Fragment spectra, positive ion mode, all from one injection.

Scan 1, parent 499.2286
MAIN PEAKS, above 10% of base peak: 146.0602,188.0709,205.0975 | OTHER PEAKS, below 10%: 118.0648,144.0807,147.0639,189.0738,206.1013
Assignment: No confident match or formula. Elutes at 220 s.

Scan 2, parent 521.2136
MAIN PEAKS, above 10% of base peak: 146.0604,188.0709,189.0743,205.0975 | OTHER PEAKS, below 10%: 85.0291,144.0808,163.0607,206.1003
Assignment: Not annotated. Elutes at 221 s.

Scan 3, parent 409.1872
MAIN PEAKS, above 10% of base peak: 70.0657 [C4H8N+],116.0708 [C5H10NO2+],146.0603 [C9H8NO+],188.0709 [C11H10NO2+],205.0976 [C11H13N2O2+] | OTHER PEAKS, below 10%: 118.0657 [C8H8N+],144.0804,189.0741,206.1011
Assignment: Composition C22H25N4O4+; not identified further. Class: Indoles and derivatives. (p = 0.99). Elutes at 221 s.

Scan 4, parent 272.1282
MAIN PEAKS, above 10% of base peak: 107.0497 [C7H7O+],166.0864 [C9H12NO2+],272.1322 [precursor] | OTHER PEAKS, below 10%: 108.0527,137.0600 [C8H9O2+],166.0727,167.0902
Assignment: Likely formula C16H17NO3 ([M+H]+, ion C16H18NO3+). (p = 0.97). Elutes at 223 s.
Possible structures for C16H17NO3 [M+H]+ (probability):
- Oc1ccc(CN2CCc3cc(O)c(O)cc3C2)cc1 (in silico) (9%)
- 2-[(4-hydroxyphenyl)methylamino]-3-phenylpropanoic acid, O=C(O)C(Cc1ccccc1)NCc1ccc(O)cc1 (4%)
- something else (87%)

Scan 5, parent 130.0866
MAIN PEAKS, above 10% of base peak: 84.0814 [C5H10N+ (CH2O2 lost)],130.0866 [precursor] | OTHER PEAKS, below 10%: 85.0847,103.0547
Assignment: Likely formula C6H11NO2 ([M+H]+, ion C6H12NO2+). (p = 0.91). Elutes at 223 s.

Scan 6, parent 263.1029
MAIN PEAKS, above 10% of base peak: 118.0657 [C8H8N+],130.0653 [C9H8N+],132.0811 [C9H10N+],137.0598 [C8H9O2+],144.0812 [C10H10N+],146.0604 [C9H8NO+],188.0711 [C11H10NO2+ (C2H5NO2 lost)],189.0746,217.0973 [C12H13N2O2+ (CH2O2 lost)],263.1062 [precursor] | OTHER PEAKS, below 10%: 70.0660 [C4H8N+],85.0291 [C4H5O2+],107.0497 [C7H7O+],147.0636,237.0086,245.1273,246.1131
Assignment: Likely formula C13H14N2O4 ([M+H]+, ion C13H15N2O4+). Class: Indoles and derivatives. (p = 0.96). Elutes at 224 s.
Possible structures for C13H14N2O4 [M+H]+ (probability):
- Konbamidin, O=C(O)CNC(Cc1c[nH]c2ccccc12)C(=O)O (30%)
- something else (70%)

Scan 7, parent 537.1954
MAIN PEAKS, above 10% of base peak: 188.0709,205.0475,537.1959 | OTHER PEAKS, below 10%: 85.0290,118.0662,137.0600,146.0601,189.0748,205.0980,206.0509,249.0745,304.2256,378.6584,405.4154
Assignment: No annotation. Elutes at 225 s.

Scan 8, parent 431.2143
MAIN PEAKS, above 10% of base peak: 72.0816 [C4H10N+],143.1182 [C7H15N2O+],148.0605 [C5H10NO4+],185.0925 [C8H13N2O3+],247.1294 [C10H19N2O5+],256.1661 [C12H22N3O3+],284.1608 [C13H22N3O4+] | OTHER PEAKS, below 10%: 55.0549 [C4H7+],73.0848,114.0554 [C5H8NO2+],227.0795,285.1649
Assignment: Likely formula C18H30N4O8 ([M+H]+, ion C18H31N4O8+). Class: Carboxylic acids and derivatives. (p = 1.00). Elutes at 226 s.
Possible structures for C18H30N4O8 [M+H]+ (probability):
- CC(=O)NC(C)C(=O)NC(C)C(=O)NC(C(=O)NC(CCC(=O)O)C(=O)O)C(C)C (in silico) (19%)
- something else (81%)

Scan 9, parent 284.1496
MAIN PEAKS, above 10% of base peak: 72.0816 [C4H10N+],105.0705 [C8H9+],134.0968 [C9H12N+],135.1000,149.0600 [C9H9O2+],167.0707 [C9H11O3+],181.0862 [C10H13O3+],211.0969 [C11H15O4+ (C3H7NO lost)],266.1392 [C14H20NO4+ (H2O lost)],267.1427,284.1465 | OTHER PEAKS, below 10%: 106.0738,107.0497 [C7H7O+],114.9616,121.0651 [C8H9O+],178.0535,185.0926,200.1065,248.1285 [C14H18NO3+ (2 H2O lost)]
Assignment: Likely formula C14H21NO5 ([M+H]+, ion C14H22NO5+). (p = 0.84). Elutes at 227 s.

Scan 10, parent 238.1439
MAIN PEAKS, above 10% of base peak: 86.0971 [C5H12N+],107.0497 [C7H7O+],132.1024 [C6H14NO2+],177.0549 | OTHER PEAKS, below 10%: 89.0604,90.0556 [C3H8NO2+],108.0530,131.0495,203.0347,220.0963,221.0447
Assignment: Likely formula C13H19NO3 ([M+H]+, ion C13H20NO3+). (p = 0.97). Elutes at 227 s.

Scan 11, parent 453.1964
MAIN PEAKS, above 10% of base peak: 225.0853 [C8H14N2NaO4+],278.1473,324.1531,453.1971 [precursor] | OTHER PEAKS, below 10%: 78.9942,112.0379 [C3H7NNaO2+],154.0475,179.0802 [C7H12N2NaO2+],188.0710 [C11H10NO2+],226.0879,230.1177 [C14H16NO2+],279.1501,306.1436 [C13H21N3NaO4+],325.1569,407.1898
Assignment: Likely formula C18H30N4O8 ([M+Na]+, ion C18H30N4NaO8+). (p = 0.95). Elutes at 227 s.

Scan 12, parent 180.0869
MAIN PEAKS, above 10% of base peak: 69.0343 [C4H5O+],72.0453 [C3H6NO+],81.0341 [C5H5O+ (CH9NO4 lost)],85.0291 [C4H5O2+ (C2H9NO3 lost)],93.0706,97.0291 [C5H5O2+ (CH9NO3 lost)],105.0706,121.0650,122.0843,127.0393 [C6H7O3+ (2 H2O + NH3 lost)],135.0443,135.0804,135.0918,137.0603,138.0919,145.0500 [C6H9O4+ (H2O + NH3 lost)],152.0712,162.0759 [C6H12NO4+ (H2O lost)],163.0397,163.0601 [C6H11O5+ (NH3 lost)],163.0869,180.0860 [precursor]
Assignment: Composition C6H14NO5+; not identified further. (p = 0.99). Elutes at 229 s.
Possible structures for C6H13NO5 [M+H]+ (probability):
- 2-amino-3,4,5,6-tetrahydroxyhexanal, NC(C=O)C(O)C(O)C(O)CO (10%)
- 2-amino-6-(hydroxymethyl)oxane-3,4,5-triol, NC1OC(CO)C(O)C(O)C1O (5%)
- something else (85%)

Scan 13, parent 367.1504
MAIN PEAKS, above 10% of base peak: 144.0811 [C10H10N+],145.0846,217.0976 [C12H13N2O2+],367.1508 [precursor] | OTHER PEAKS, below 10%: 146.0603 [C9H8NO+],188.0710 [C11H10NO2+],218.1008
Assignment: Likely formula C17H22N2O7 ([M+H]+, ion C17H23N2O7+). (p = 0.99). Elutes at 229 s.

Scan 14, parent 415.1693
MAIN PEAKS, above 10% of base peak: 208.0585 [C8H11NNaO4+],226.0686 [C8H13NNaO5+],298.0904 [C11H17NNaO7+],316.1007 [C11H19NNaO8+ (C5H9NO lost)],415.1697 [precursor] | OTHER PEAKS, below 10%: 70.0659 [C4H8N+],113.0212 [C3H6NaO3+],146.0604 [C9H8NO+],188.0716 [C11H10NO2+],212.0905 [C8H15NNaO4+],317.1055
Assignment: Likely formula C16H28N2O9 ([M+Na]+, ion C16H28N2NaO9+). (p = 0.97). Elutes at 230 s.
Possible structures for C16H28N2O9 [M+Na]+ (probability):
- CC(=O)NC1C(O)OC(CO)C(O)C1OC(C)C(=O)NC(C(=O)O)C(C)C (in silico) (11%)
- CC(=O)NC(C=O)C(OC(C)C(=O)NC(C(=O)O)C(C)C)C(O)C(O)CO (in silico) (7%)
- something else (82%)

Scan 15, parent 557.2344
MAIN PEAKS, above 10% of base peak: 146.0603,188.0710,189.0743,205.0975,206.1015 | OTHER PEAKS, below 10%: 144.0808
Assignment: Unassigned. Elutes at 230 s.

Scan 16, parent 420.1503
MAIN PEAKS, above 10% of base peak: 69.0342 [C4H5O+],70.0660,85.0292 [C4H5O2+],97.0293 [C5H5O2+],107.0497 [C7H7O+],127.0396 [C6H7O3+],133.0648 [C9H9O+],137.0599 [C8H9O2+],145.0498 [C6H9O4+],161.0598 [C10H9O2+],177.0543,195.0657 [C10H11O4+],199.0753 [C13H11O2+],205.0496 [C11H9O4+],213.1248,223.0599,227.0711 [C14H11O3+],241.0712 [C11H13O6+],259.0962,385.1125 | OTHER PEAKS, below 10%: 109.0289 [C6H5O2+],349.0915
Assignment: Composition C17H26NO11+; not identified further. (p = 0.99). Elutes at 231 s.

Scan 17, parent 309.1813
MAIN PEAKS, above 10% of base peak: 86.0971 [C5H12N+],107.0497 [C7H7O+],203.1395 [C9H19N2O3+] | OTHER PEAKS, below 10%: 87.1004,108.0530,204.1431,309.1823 [precursor]
Assignment: Likely formula C16H24N2O4 ([M+H]+, ion C16H25N2O4+). Class: Carboxylic acids and derivatives. (p = 0.88). Elutes at 233 s.

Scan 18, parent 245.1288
MAIN PEAKS, above 10% of base peak: 69.0341 [C4H5O+],84.0449 [C4H6NO+],84.0813 [C5H10N+],85.0291 [C4H5O2+],110.0605 [C6H8NO+],110.0842,125.1078 [C7H13N2+],126.0557 [C6H8NO2+],137.0603 [C8H9O2+],146.0604 [C9H8NO+ (C5H9NO lost)],188.0710 [C11H10NO2+ (C3H7N lost)],205.0974 [C11H13N2O2+ (C3H4 lost)],227.1184 [C14H15N2O+ (H2O lost)],228.1235,245.1290 [precursor] | OTHER PEAKS, below 10%: 81.0341 [C5H5O+],83.0862 [C6H11+],101.0238,109.0288 [C6H5O2+],127.0391,144.0807 [C10H10N+],168.0657
Assignment: Composition C14H17N2O2+; not identified further. (p = 0.93). Elutes at 234 s.

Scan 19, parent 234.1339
MAIN PEAKS, above 10% of base peak: 72.0816 [C4H10N+],73.0291 [C3H5O2+],84.0451 [C4H6NO+],85.0655 [C5H9O+],86.0607 [C4H8NO+],98.0244 [C4H4NO2+],104.0712 [C4H10NO2+],110.0242 [C5H4NO2+],124.0762 [C7H10NO+],130.0503 [C5H8NO3+],142.0866 [C7H12NO2+ (C3H8O3 lost)],152.0708 [C8H10NO2+ (C2H10O3 lost)],170.0815 [C8H12NO3+ (C2H8O2 lost)],171.0849,188.0921 [C8H14NO4+ (C2H6O lost)],189.0952,198.1129 [C10H16NO3+ (2 H2O lost)],216.0873,216.1234 [C10H18NO4+ (H2O lost)],217.0981,217.1262,234.1340 [precursor]
Assignment: Likely formula C10H19NO5 ([M+H]+, ion C10H20NO5+). (p = 0.99). Elutes at 234 s.
Possible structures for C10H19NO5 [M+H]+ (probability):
- CC(CNC(=O)C(O)C(C)(C)CO)C(=O)O (30%)
- Hopantenic acid, CC(C)(CO)C(O)C(=O)NCCCC(=O)O (25%)
- something else (45%)

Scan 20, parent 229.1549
MAIN PEAKS, above 10% of base peak: 55.0551 [C4H7+],70.0659 [C4H8N+],72.0816 [C4H10N+],81.0341 [C5H5O+],83.0864 [C6H11+],86.0607 [C4H8NO+],86.0971 [C5H12N+],97.0290 [C5H5O2+],98.0607 [C5H8NO+],101.0603 [C5H9O2+],107.0498 [C7H7O+],116.0711 [C5H10NO2+],129.0549 [C6H9O3+],144.0809 [C10H10N+ (CH11NO3 lost)],146.0601,147.0653,182.0814,188.0711,194.0816,212.0922,212.1279,229.1551 [precursor]
Assignment: Likely formula C11H20N2O3 ([M+H]+, ion C11H21N2O3+). Class: Carboxylic acids and derivatives. (p = 0.92). Elutes at 235 s.

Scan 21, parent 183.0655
MAIN PEAKS, above 10% of base peak: 72.9380,81.0706 [C6H9+],109.0652 [C7H9O+ (C2H2O3 lost)],113.9641,131.9746,137.0600 [C8H9O2+ (CH2O2 lost)],138.0634,138.0914,159.9695,165.1025,166.0864 | OTHER PEAKS, below 10%: 79.0548 [C6H7+],81.0342 [C5H5O+],90.9484,95.0498 [C6H7O+ (C3H4O3 lost)],95.0861 [C7H11+ (C2O4 lost)],98.0605,123.0807,137.0962,141.9592,156.0118,183.0653 [precursor]
Assignment: Likely formula C9H10O4 ([M+H]+, ion C9H11O4+). (p = 0.93). Elutes at 235 s.

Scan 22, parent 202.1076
MAIN PEAKS, above 10% of base peak: 60.0816 [C3H10N+],86.0971 [C5H12N+],97.0291 [C5H5O2+],121.0652 [C8H9O+ (CH7NO3 lost)],125.0238 [C6H5O3+ (C3H11NO lost)],147.0806,156.1389,157.0652,184.0067,185.0594,185.0813 [C9H13O4+ (NH3 lost)],202.1080 [precursor] | OTHER PEAKS, below 10%: 55.0186 [C3H3O+],79.0550 [C6H7+],85.0289 [C4H5O2+],102.0919 [C5H12NO+],107.0496 [C7H7O+ (C2H9NO3 lost)],125.0604 [C7H9O2+ (C2H7NO2 lost)],143.0342 [C6H7O4+ (C3H9N lost)],149.0598 [C9H9O2+ (2 H2O + NH3 lost)],156.0112,175.0759
Assignment: Composition C9H16NO4+; not identified further. (p = 0.97). Elutes at 238 s.

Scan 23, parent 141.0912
MAIN PEAKS, above 10% of base peak: 97.0654 [C6H9O+ (C2H4O lost)],98.0687 | OTHER PEAKS, below 10%: 55.0187 [C3H3O+ (C5H10O lost)],81.0706 [C6H9+ (C2H4O2 lost)],95.0862 [C7H11+ (CH2O2 lost)],96.0451,96.0815,100.0763,124.0398,124.0761,141.0913 [precursor]
Assignment: Composition C8H13O2+; not identified further. (p = 0.99). Elutes at 238 s.

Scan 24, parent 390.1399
MAIN PEAKS, above 10% of base peak: 107.0497 [C7H7O+],149.0237 [C8H5O3+] | OTHER PEAKS, below 10%: 71.0863 [C5H11+],108.0530
Assignment: Likely formula C16H20O10 ([M+NH4]+, ion C16H24NO10+). (p = 0.99). Elutes at 239 s.
Possible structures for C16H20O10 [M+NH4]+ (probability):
- O=C(O)CC(=O)OCC1OC(Oc2ccccc2CO)C(O)C(O)C1O (in silico) (14%)
- something else (86%)

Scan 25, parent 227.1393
MAIN PEAKS, above 10% of base peak: 81.0703 [C6H9+],95.0861 [C7H11+],96.0451 [C5H6NO+],96.0813 [C6H10N+],98.0605 [C5H8NO+],100.1127 [C6H14N+],107.0494 [C7H7O+],114.9618,122.0600 [C7H8NO+],126.0553 [C6H8NO2+],136.0760 [C8H10NO+ (C3H9NO2 lost)],140.0703 [C7H10NO2+ (C4H9NO lost)],149.1077 [C9H13N2+ (C2H6O3 lost)],163.1239 [C10H15N2+ (CH2O2 + H2O lost)],168.0657 [C8H10NO3+ (C3H9N lost)],182.0816 [C9H12NO3+ (C2H7N lost)],191.1186 [C11H15N2O+ (2 H2O lost)],209.1291 [C11H17N2O2+ (H2O lost)],209.1651,210.0767,210.1127 [C11H16NO3+ (NH3 lost)],227.1406 [precursor]
Assignment: Likely formula C11H18N2O3 ([M+H]+, ion C11H19N2O3+). (p = 0.84). Elutes at 239 s.
Possible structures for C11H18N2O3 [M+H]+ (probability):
- O=C(O)CCCCC1CCC2NC(=O)NC12 (7%)
- O=C(O)CCCC1CCC2NC(=O)NC2C1 (3%)
- something else (90%)

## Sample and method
Source: Cyrtopodium glutiniferum
Mass spectrometer: Q Exactive Plus
Preparation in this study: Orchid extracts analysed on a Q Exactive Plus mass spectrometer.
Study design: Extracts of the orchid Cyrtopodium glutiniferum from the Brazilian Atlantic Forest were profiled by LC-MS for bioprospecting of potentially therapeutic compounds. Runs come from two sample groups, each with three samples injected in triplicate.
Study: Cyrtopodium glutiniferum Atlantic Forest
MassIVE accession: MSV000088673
